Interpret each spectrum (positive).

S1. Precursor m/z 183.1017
strong (>30%): 165.0909 [C10H13O2+ loss of H2O] 183.1015 [C10H15O3+ (precursor)]
medium (5-30%): 55.0550 [C4H7+] 67.0548 [C5H7+] 81.0702 [C6H9+] 95.0860 [C7H11+ loss of C3H4O3] 109.1016 [C8H13+ loss of C2H2O3] 155.9743
weak (<5%): 69.0705 [C5H9+] 83.0862 [C6H11+]
Likely formula C10H14O3 ([M+H]+, ion C10H15O3+). RT = 265 s

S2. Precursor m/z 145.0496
strong (>30%): 71.0497 [C4H7O+ loss of C2H2O3] 99.0444 [C5H7O2+ loss of CH2O2] 121.9662
medium (5-30%): 62.9296 81.0339 [C5H5O+ loss of CH2O2 + H2O] 91.0545 100.1123 117.0700 127.0392 [C6H7O3+ loss of H2O] 130.0778
Ion formula C6H9O4+; adduct and structure open. May be an in-source fragment. RT = 273 s

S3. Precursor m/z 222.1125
strong (>30%): 82.0656 [C5H8N+] 110.0605 [C6H8NO+] 138.0551 [C7H8NO2+ loss of C5H8O] 148.1120 [C10H14N+ loss of C2H2O3] 176.1069 [C11H14NO+ loss of CH2O2] 194.1176 [C11H16NO2+ loss of CO] 222.1127 [C12H16NO3+ (precursor)]
medium (5-30%): 91.0576 94.0653 [C6H8N+] 113.0600 [C6H9O2+]
Likely formula C12H15NO3 ([M+H]+, ion C12H16NO3+). RT = 269 s.
Structure candidates for C12H15NO3 [M+H]+, most likely first: CCC(C)C1C(=O)OCc2ccc(C=O)n21, p=24%; Cc1ccc(C=O)n1C1C(=O)OC(C)C1C (in silico), p=3%; not listed, p=73%

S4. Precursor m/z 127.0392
strong (>30%): 81.0340 [C5H5O+ loss of CH2O2] 109.0286 [C6H5O2+ loss of H2O]
medium (5-30%): 53.0392 [C4H5+ loss of C2H2O3] 127.0390 [C6H7O3+ (precursor)]
weak (<5%): 55.0185 69.0338 71.0496 86.0967 99.0444
Ion formula C6H7O3+; adduct and structure open. RT = 270 s

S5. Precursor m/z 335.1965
strong (>30%): 148.1121 [C10H14N+] 176.1071 [C11H14NO+] 204.1019 [C12H14NO2+] 289.1911 [C17H25N2O2+ loss of CH2O2]
medium (5-30%): 69.0705 [C5H9+] 106.0658 [C7H8N+] 108.0449 [C6H6NO+] 134.0602 [C8H8NO+] 154.1590 [C10H20N+] 261.1962 [C16H25N2O+ loss of C2H2O3]
Likely formula C18H26N2O4 ([M+H]+, ion C18H27N2O4+). Class: Carboxylic acids and derivatives. RT = 287 s

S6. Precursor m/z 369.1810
strong (>30%): 182.0964 [C13H12N+] 210.0912 [C14H12NO+]
medium (5-30%): 115.0545 [C9H7+] 167.0559 188.1434 [C13H18N+] 238.0858 [C15H12NO2+] 295.1805 [C19H23N2O+ loss of C2H2O3] 323.1750
weak (<5%): 105.0701 [C8H9+] 239.1187 [C15H15N2O+]
Likely formula C21H24N2O4 ([M+H]+, ion C21H25N2O4+). Class: Carboxylic acids and derivatives. RT = 284 s

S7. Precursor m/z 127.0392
strong (>30%): 81.0340 [C5H5O+ loss of CH2O2] 109.0287 [C6H5O2+ loss of H2O] 127.0391 [C6H7O3+ (precursor)]
medium (5-30%): 53.0392 [C4H5+ loss of C2H2O3]
weak (<5%): 55.0185 67.0548 69.0343 71.0497 81.0705 99.0444
Ion formula C6H7O3+; adduct and structure open. RT = 265 s

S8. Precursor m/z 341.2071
strong (>30%): 114.0552 [C5H8NO2+] 182.1176 [C10H16NO2+]
medium (5-30%): 69.0704 [C5H9+] 70.0657 [C4H8N+] 86.0970 [C5H12N+] 116.0708 [C5H10NO2+] 210.1125 [C11H16NO3+]
weak (<5%): 126.0555 140.0708 219.9149
Likely formula C17H28N2O5 ([M+H]+, ion C17H29N2O5+). Class: Carboxylic acids and derivatives. RT = 261 s

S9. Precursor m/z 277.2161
strong (>30%): 67.0549 [C5H7+] 79.0547 [C6H7+] 81.0704 [C6H9+] 93.0703 [C7H9+] 95.0860 [C7H11+] 107.0856 [C8H11+] 121.1016 [C9H13+] 135.1168 [C10H15+] 277.2158 [C18H29O2+ (precursor)]
medium (5-30%): 71.0860 [C5H11+]
Ion formula C18H29O2+; adduct and structure open. RT = 271 s

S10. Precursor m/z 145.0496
strong (>30%): 71.0497 [C4H7O+ loss of C2H2O3] 99.0444 [C5H7O2+ loss of CH2O2] 121.9665
medium (5-30%): 53.0392 [C4H5+ loss of C2H4O4] 57.0340 [C3H5O+ loss of C3H4O3] 62.9295 81.0340 [C5H5O+ loss of CH2O2 + H2O] 100.1122 127.0386 [C6H7O3+ loss of H2O] 145.0490 [C6H9O4+ (precursor)]
Ion formula C6H9O4+; adduct and structure open. May be an in-source fragment. RT = 267 s

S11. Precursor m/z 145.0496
strong (>30%): 71.0498 [C4H7O+ loss of C2H2O3] 99.0445 [C5H7O2+ loss of CH2O2] 121.9664
medium (5-30%): 53.0391 [C4H5+ loss of C2H4O4] 57.0341 [C3H5O+ loss of C3H4O3] 62.9297 81.0339 [C5H5O+ loss of CH2O2 + H2O] 100.1124 127.0392 [C6H7O3+ loss of H2O] 145.0495 [C6H9O4+ (precursor)]
Ion formula C6H9O4+; adduct and structure open. May be an in-source fragment. RT = 259 s

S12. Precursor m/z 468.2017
strong (>30%): 468.2021 [C26H30NO7+ (precursor)]
medium (5-30%): 81.0340 [C5H5O+] 111.0443 [C6H7O2+] 233.0836 [C16H11NO+•] 246.0916 [C17H12NO+] 247.1002 [C17H13NO+•] 275.0941 [C18H13NO2+•] 282.1490 [C18H20NO2+] 348.1591 [C22H22NO3+] 450.1883
Best ion formula, uncertain: C26H30NO7+. RT = 262 s

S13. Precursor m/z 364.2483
strong (>30%): 90.0553 [C3H8NO2+] 217.8841 247.2050 275.2001 [C18H27O2+ loss of C3H7NO2]
medium (5-30%): 91.0550 [C7H7+] 93.0703 [C7H9+] 119.0854 [C9H11+] 163.1113 [C11H15O+] 257.1903 [C18H25O+] 303.3283
Ion formula C21H34NO4+; adduct and structure open. RT = 269 s.
Structure candidates for C21H33NO4 [M+H]+, most likely first: CCC=CCC1C(=O)C=CC1CCCCCCCC(=O)NC(C)C(=O)O, p=11%; not listed, p=89%

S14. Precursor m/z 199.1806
strong (>30%): 74.0970 [C4H12N+] 100.0760 [C5H10NO+ loss of C6H13N]
medium (5-30%): 72.0448 [C3H6NO+] 83.0859 [C6H11+] 199.1804 [C11H23N2O+ (precursor)]
weak (<5%): 97.0999 126.0912
Likely formula C11H22N2O ([M+H]+, ion C11H23N2O+). Class: Organic carbonic acids and derivatives. RT = 270 s.
Structure candidates for C11H22N2O [M+H]+, most likely first: 3-cyclohexyl-1,1-diethylurea, CCN(CC)C(=O)NC1CCCCC1, p=20%; not listed, p=80%

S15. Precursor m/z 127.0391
strong (>30%): 81.0340 [C5H5O+ loss of CH2O2] 109.0287 [C6H5O2+ loss of H2O]
medium (5-30%): 53.0393 [C4H5+ loss of C2H2O3] 127.0391 [C6H7O3+ (precursor)]
weak (<5%): 55.0185 57.0343 71.0497 81.0704 86.0973 99.0446
Ion formula C6H7O3+; adduct and structure open. RT = 275 s

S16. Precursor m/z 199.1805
strong (>30%): 74.0970 [C4H12N+] 100.0760 [C5H10NO+ loss of C6H13N]
medium (5-30%): 72.0448 [C3H6NO+] 83.0859 [C6H11+] 143.0852 171.0799 199.1805 [C11H23N2O+ (precursor)]
weak (<5%): 117.1024 128.0625 153.0699
Likely formula C11H22N2O ([M+H]+, ion C11H23N2O+). Class: Organic carbonic acids and derivatives. RT = 281 s.
Structure candidates for C11H22N2O [M+H]+, most likely first: 3-cyclohexyl-1,1-diethylurea, CCN(CC)C(=O)NC1CCCCC1, p=20%; not listed, p=80%

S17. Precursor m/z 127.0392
strong (>30%): 81.0340 [C5H5O+ loss of CH2O2] 109.0287 [C6H5O2+ loss of H2O] 127.0392 [C6H7O3+ (precursor)]
medium (5-30%): 53.0393 [C4H5+ loss of C2H2O3] 67.0549 109.1016
weak (<5%): 55.0185 59.0498 71.0497 [C4H7O+ loss of C2O2] 81.0703
Ion formula C6H7O3+; adduct and structure open. RT = 259 s

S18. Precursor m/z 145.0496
strong (>30%): 71.0498 [C4H7O+ loss of C2H2O3] 99.0444 [C5H7O2+ loss of CH2O2] 121.9664
medium (5-30%): 53.0393 [C4H5+ loss of C2H4O4] 62.9297 81.0339 [C5H5O+ loss of CH2O2 + H2O] 100.1125 117.0701 127.0392 [C6H7O3+ loss of H2O] 145.0496 [C6H9O4+ (precursor)]
Ion formula C6H9O4+; adduct and structure open. May be an in-source fragment. RT = 284 s

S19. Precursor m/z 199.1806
strong (>30%): 74.0970 [C4H12N+] 100.0760 [C5H10NO+ loss of C6H13N]
medium (5-30%): 57.0705 [C4H9+] 72.0449 [C3H6NO+] 83.0861 [C6H11+] 86.0971 [C5H12N+] 87.1003 199.1804 [C11H23N2O+ (precursor)]
weak (<5%): 58.0737 85.0651 [C5H9O+]
Likely formula C11H22N2O ([M+H]+, ion C11H23N2O+). Class: Organic carbonic acids and derivatives. RT = 264 s.
Structure candidates for C11H22N2O [M+H]+, most likely first: 3-cyclohexyl-1,1-diethylurea, CCN(CC)C(=O)NC1CCCCC1, p=20%; not listed, p=80%

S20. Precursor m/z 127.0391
strong (>30%): 81.0340 [C5H5O+ loss of CH2O2] 109.0287 [C6H5O2+ loss of H2O] 127.0391 [C6H7O3+ (precursor)]
medium (5-30%): 53.0392 [C4H5+ loss of C2H2O3]
weak (<5%): 55.0185 57.0342 71.0496 81.0704 99.0444
Ion formula C6H7O3+; adduct and structure open. RT = 281 s

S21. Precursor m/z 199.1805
strong (>30%): 74.0970 [C4H12N+] 100.0760 [C5H10NO+ loss of C6H13N]
medium (5-30%): 70.0656 [C4H8N+] 72.0448 [C3H6NO+] 83.0859 [C6H11+] 199.1805 [C11H23N2O+ (precursor)]
weak (<5%): 55.0549 61.0351 69.0703 130.9204
Likely formula C11H22N2O ([M+H]+, ion C11H23N2O+). Class: Organic carbonic acids and derivatives. RT = 276 s.
Structure candidates for C11H22N2O [M+H]+, most likely first: 3-cyclohexyl-1,1-diethylurea, CCN(CC)C(=O)NC1CCCCC1, p=20%; not listed, p=80%

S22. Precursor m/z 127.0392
strong (>30%): 81.0341 [C5H5O+ loss of CH2O2] 109.0287 [C6H5O2+ loss of H2O] 127.0392 [C6H7O3+ (precursor)]
medium (5-30%): 53.0393 [C4H5+ loss of C2H2O3]
weak (<5%): 55.0185 57.0341 71.0497 81.0704 99.0444
Ion formula C6H7O3+; adduct and structure open. May be an in-source fragment. RT = 286 s

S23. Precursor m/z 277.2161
strong (>30%): 67.0548 [C5H7+] 79.0548 [C6H7+] 81.0704 [C6H9+] 93.0703 [C7H9+] 95.0859 [C7H11+] 107.0858 [C8H11+] 121.1012 [C9H13+] 135.1168 [C10H15+] 277.2161 [C18H29O2+ (precursor)]
medium (5-30%): 69.0705 [C5H9+]
Ion formula C18H29O2+; adduct and structure open. RT = 260 s

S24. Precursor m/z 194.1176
strong (>30%): 138.0550 [C7H8NO2+ loss of C4H8] 194.1173 [C11H16NO2+ (precursor)]
medium (5-30%): 82.0654 [C5H8N+] 94.0654 [C6H8N+] 135.0433 148.1120 [C10H14N+ loss of CH2O2] 149.0593 [C9H9O2+ loss of C2H7N]
weak (<5%): 65.0286 74.9182 113.0601 [C6H9O2+ loss of C5H7N]
Likely formula C11H15NO2 ([M+H]+, ion C11H16NO2+). RT = 273 s

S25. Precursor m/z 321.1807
strong (>30%): 176.1069 [C11H14NO+] 275.1751 [C16H23N2O2+ loss of CH2O2]
medium (5-30%): 134.0964 [C9H12N+] 140.1434 [C9H18N+] 148.1117 [C10H14N+] 162.0914 [C10H12NO+] 207.1129 [C11H15N2O2+] 219.1175 247.1802 [C15H23N2O+ loss of C2H2O3] 264.0853
Ion formula C17H25N2O4+; adduct and structure open. Class: Carboxylic acids and derivatives. RT = 266 s

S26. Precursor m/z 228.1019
strong (>30%): 182.0965 [C13H12N+ loss of CH2O2] 228.1019 [C14H14NO2+ (precursor)]
medium (5-30%): 67.0548 [C5H7+] 81.0705 [C6H9+] 91.0547 [C7H7+] 95.0860 109.1014 165.0699 [C13H9+ loss of CH5NO2] 180.0806 [C13H10N+ loss of CH4O2] 210.0914 [C14H12NO+ loss of H2O]
Ion formula C14H14NO2+; adduct and structure open. RT = 262 s

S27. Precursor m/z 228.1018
strong (>30%): 182.0965 [C13H12N+ loss of CH2O2] 228.1018 [C14H14NO2+ (precursor)]
medium (5-30%): 55.0548 [C4H7+] 57.0705 [C4H9+] 95.0861 109.1025 165.0698 [C13H9+ loss of CH5NO2] 180.0799 196.9938 218.7661
Ion formula C14H14NO2+; adduct and structure open. RT = 268 s

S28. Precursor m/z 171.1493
strong (>30%): 72.0449 [C3H6NO+ loss of C6H13N] 89.0714 [C3H9N2O+ loss of C6H10] 171.1491 [C9H19N2O+ (precursor)]
medium (5-30%): 55.0549 [C4H7+] 83.0860 [C6H11+ loss of C3H8N2O] 100.1124 [C6H14N+ loss of C3H5NO]
weak (<5%): 89.8759 148.9772
Likely formula C9H18N2O ([M+H]+, ion C9H19N2O+). RT = 283 s.
Structure candidates for C9H18N2O [M+H]+, most likely first: 3-Cyclohexyl-1,1-dimethylurea, CN(C)C(=O)NC1CCCCC1, p=28%; not listed, p=72%

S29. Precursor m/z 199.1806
strong (>30%): 74.0970 [C4H12N+] 100.0762 [C5H10NO+ loss of C6H13N]
medium (5-30%): 72.0450 [C3H6NO+] 83.0862 [C6H11+] 199.1806 [C11H23N2O+ (precursor)]
weak (<5%): 55.0549 67.0888 69.0703 117.1021 128.1723
Likely formula C11H22N2O ([M+H]+, ion C11H23N2O+). Class: Organic carbonic acids and derivatives. RT = 287 s.
Structure candidates for C11H22N2O [M+H]+, most likely first: 3-cyclohexyl-1,1-diethylurea, CCN(CC)C(=O)NC1CCCCC1, p=20%; not listed, p=80%

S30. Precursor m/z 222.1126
strong (>30%): 82.0657 [C5H8N+] 110.0604 [C6H8NO+] 138.0551 [C7H8NO2+ loss of C5H8O] 148.1121 [C10H14N+ loss of C2H2O3] 194.1176 [C11H16NO2+ loss of CO]
medium (5-30%): 91.0579 94.0659 [C6H8N+] 95.0497 [C6H7O+] 113.0599 [C6H9O2+] 176.1064 [C11H14NO+ loss of CH2O2]
Likely formula C12H15NO3 ([M+H]+, ion C12H16NO3+). RT = 263 s.
Structure candidates for C12H15NO3 [M+H]+, most likely first: CCC(C)C1C(=O)OCc2ccc(C=O)n21, p=24%; Cc1ccc(C=O)n1C1C(=O)OC(C)C1C (in silico), p=3%; not listed, p=73%

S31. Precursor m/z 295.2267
strong (>30%): 67.0548 [C5H7+] 71.0861 [C5H11+] 81.0704 [C6H9+] 83.0860 [C6H11+] 93.0702 [C7H9+] 97.1016 [C7H13+] 99.0808 [C6H11O+] 107.0858 [C8H11+] 277.2160 [C18H29O2+ loss of H2O] 295.2267 [C18H31O3+ (precursor)]
Ion formula C18H31O3+; adduct and structure open. RT = 270 s

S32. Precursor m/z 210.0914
strong (>30%): 210.0914 [C14H12NO+ (precursor)]
medium (5-30%): 72.0812 115.0542 [C9H7+ loss of C5H5NO] 156.1019 165.0701 [C13H9+ loss of CH3NO] 167.0733 [C12H9N+•] 181.0896 [C13H11N+•] 182.0962 [C13H12N+ loss of CO]
weak (<5%): 114.0549 180.0803 [C13H10N+ loss of CH2O]
Ion formula C14H12NO+; adduct and structure open. RT = 262 s

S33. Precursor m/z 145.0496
strong (>30%): 71.0496 [C4H7O+ loss of C2H2O3] 99.0444 [C5H7O2+ loss of CH2O2] 121.9663
medium (5-30%): 53.0393 [C4H5+ loss of C2H4O4] 62.9296 81.0339 [C5H5O+ loss of CH2O2 + H2O] 100.1122 127.0391 [C6H7O3+ loss of H2O] 145.0492 [C6H9O4+ (precursor)]
weak (<5%): 85.0289 [C4H5O2+ loss of C2H4O2]
Ion formula C6H9O4+; adduct and structure open. May be an in-source fragment. RT = 279 s

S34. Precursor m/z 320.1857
strong (>30%): 120.0810 [C8H10N+] 166.0862 [C9H12NO2+]
medium (5-30%): 67.0549 [C5H7+] 109.1015 [C8H13+]
weak (<5%): 83.0858 131.0489 [C9H7O+] 149.0592 [C9H9O2+] 155.1070 173.1171 274.1803 [C17H24NO2+ loss of CH2O2]
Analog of 3-hydroxynonanoyl phenylalanine (CCCCCCC(O)CC(=O)NC(Cc1ccccc1)C(=O)O); mass difference -2.0157, -H2. 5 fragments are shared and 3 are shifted. Formula C18H25NO4, [M+H]+. Probably two fewer hydrogens (one more ring or double bond); the site is not known. The formula is firmer than the structure. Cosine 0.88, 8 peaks. RT = 285 s

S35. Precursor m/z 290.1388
strong (>30%): 290.1385 [C16H20NO4+ (precursor)]
medium (5-30%): 192.0663 [C10H10NO3+ loss of C6H10O] 206.0810 [C11H12NO3+ loss of C5H8O] 219.0708 234.0759 [C12H12NO4+ loss of C4H8] 248.1282 [C14H18NO3+ loss of C2H2O]
weak (<5%): 57.0704 [C4H9+] 188.0699 219.0963 244.1337 [C15H18NO2+ loss of CH2O2]
Likely formula C16H19NO4 ([M+H]+, ion C16H20NO4+). RT = 263 s

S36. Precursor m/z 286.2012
strong (>30%): 86.0969 [C5H12N+] 132.1020 [C6H14NO2+]
medium (5-30%): 67.0548 [C5H7+] 109.1013 [C8H13+] 173.1175 [C9H17O3+] 240.1958 [C14H26NO2+ loss of CH2O2]
weak (<5%): 58.0121 83.0551 119.0991
Ion formula C15H28NO4+; adduct and structure open. RT = 269 s

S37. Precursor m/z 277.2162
strong (>30%): 67.0549 [C5H7+] 79.0547 [C6H7+] 81.0704 [C6H9+] 93.0703 [C7H9+] 95.0858 [C7H11+] 107.0857 [C8H11+] 121.1012 [C9H13+] 135.1168 [C10H15+] 277.2164 [C18H29O2+ (precursor)]
medium (5-30%): 149.1322 [C11H17+]
Ion formula C18H29O2+; adduct and structure open. RT = 266 s

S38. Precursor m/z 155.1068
strong (>30%): 67.0549 [C5H7+ loss of C4H8O2] 109.1013 [C8H13+ loss of CH2O2]
medium (5-30%): 55.0550 [C4H7+] 55.9350 71.0497 [C4H7O+ loss of C5H8O] 72.9377 81.0704 [C6H9+ loss of C3H6O2] 95.0859 [C7H11+ loss of C2H4O2] 111.0808 [C7H11O+ loss of C2H4O] 113.9641
Likely formula C9H14O2 ([M+H]+, ion C9H15O2+). RT = 265 s

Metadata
Organisms in the study include: Botrytis cinerea, Bacillus subtilis
MS platform: Q Exactive HF
Preparation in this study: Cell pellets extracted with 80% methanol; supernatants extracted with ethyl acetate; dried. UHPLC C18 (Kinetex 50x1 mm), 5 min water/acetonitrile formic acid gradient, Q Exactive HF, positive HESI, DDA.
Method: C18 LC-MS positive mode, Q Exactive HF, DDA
Title: Botrytis-Bacillus - Interaction
Accession: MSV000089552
